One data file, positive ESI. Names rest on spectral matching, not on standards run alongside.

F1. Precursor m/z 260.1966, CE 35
top, above 60% of base peak at m/z 84.0813 [C5H10N+].
high, 25-60% at m/z 104.1074, 105.1107.
mid, 5-25% at m/z 70.0658, 86.0970 [C5H12N+], 125.0000, 129.1023 [C6H13N2O+], 130.0864 [C6H12NO2+], 147.1128 [C6H15N2O2+], 185.0559, 214.1180, 243.1704 [C12H23N2O3+ (NH3 lost)], 260.1968 [C12H26N3O3+ precursor].
low, below 5% at m/z 148.0604.
Interpretation: [M+H]+ of C12H25N3O3. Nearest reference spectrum H-Lys-Leu-OH, NCCCCC(N)C(=O)NC(CC(C)C)C(=O)O; the fit is partial, so an isomer is as likely. Alternative with the same formula: Lysyl-Isoleucine (CCC(C)C(NC(=O)C(N)CCCCN)C(=O)O). Belongs to Organic acids and derivatives > Carboxylic acids and derivatives. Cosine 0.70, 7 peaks. RT 493 s.

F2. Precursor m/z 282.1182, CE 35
top, above 60% of base peak at m/z 150.0775 [C5H12NO4+], 246.0972 [C10H16NO6+ (2 H2O lost)].
high, 25-60% at m/z 144.0656 [C6H10NO3+], 186.0760 [C8H12NO4+ (C2H8O4 lost)], 264.1078 [C10H18NO7+ (H2O lost)].
mid, 5-25% at m/z 97.0288 [C5H5O2+], 102.0553 [C4H8NO2+], 120.0657 [C4H10NO3+], 127.0390 [C6H7O3+], 132.0657 [C5H10NO3+], 156.0654 [C7H10NO3+], 198.0763 [C9H12NO4+ (CH8O4 lost)], 200.0916 [C9H14NO4+ (CH6O4 lost)], 216.0867 [C9H14NO5+ (CH6O3 lost)].
Interpretation: Composition C10H20NO8+; not identified further. (p = 0.93). RT 494 s.

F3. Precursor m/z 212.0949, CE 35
top, above 60% of base peak at m/z 212.0950 [C7H18NO4S+ precursor].
mid, 5-25% at m/z 90.0918 [C4H12NO+], 123.0112 [C3H7O3S+ (C4H11NO lost)].
low, below 5% at m/z 53.0240, 72.0815 [C4H10N+], 87.0446 [C4H7O2+], 125.0711, 158.0650, 168.0689 [C5H14NO3S+ (C2H4O lost)].
Interpretation: Composition C7H18NO4S+; not identified further. Class: Organic sulfonic acids and derivatives. (p = 1.00). RT 493 s.
Ranked candidates for C7H17NO4S [M+H]+: C[N+](C)(CCO)CCCS(=O)(=O)[O-], p=0.30 | other, p=0.70

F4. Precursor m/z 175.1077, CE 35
top, above 60% of base peak at m/z 112.0759 [C6H10NO+ (CH5NO2 lost)].
mid, 5-25% at m/z 70.0658 [C4H8N+], 84.0813 [C5H10N+ (C2H5NO3 lost)], 175.1077 [C7H15N2O3+ precursor].
low, below 5% at m/z 113.0793.
Interpretation: Likely formula C7H14N2O3 ([M+H]+, ion C7H15N2O3+). Class: Carboxylic acids and derivatives. (p = 0.98). RT 494 s.
Ranked candidates for C7H14N2O3 [M+H]+: N-epsilon-Formyl-L-lysine, NC(CCCCNC=O)C(=O)O, p=0.12 | other, p=0.88

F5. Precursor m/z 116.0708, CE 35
top, above 60% of base peak at m/z 70.0658 [C4H8N+ (CH2O2 lost)].
high, 25-60% at m/z 116.0708 [C5H10NO2+ precursor].
Interpretation: Composition C5H10NO2+; not identified further. Class: Carboxylic acids and derivatives. (p = 0.98). RT 492 s.
Ranked candidates for C5H9NO2 [M+H]+: Proline, O=C(O)C1CCCN1, p=0.18 | other, p=0.82

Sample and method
Organism: Bacteroides fragilis
Mass spectrometer: Thermo Q-Exactive HF
Run details: material: microbial cells; treatment: 13C-labelled inulin tracer; strain: ATCC 25285; time: 24 h; method: HILIC-HRMS
Title: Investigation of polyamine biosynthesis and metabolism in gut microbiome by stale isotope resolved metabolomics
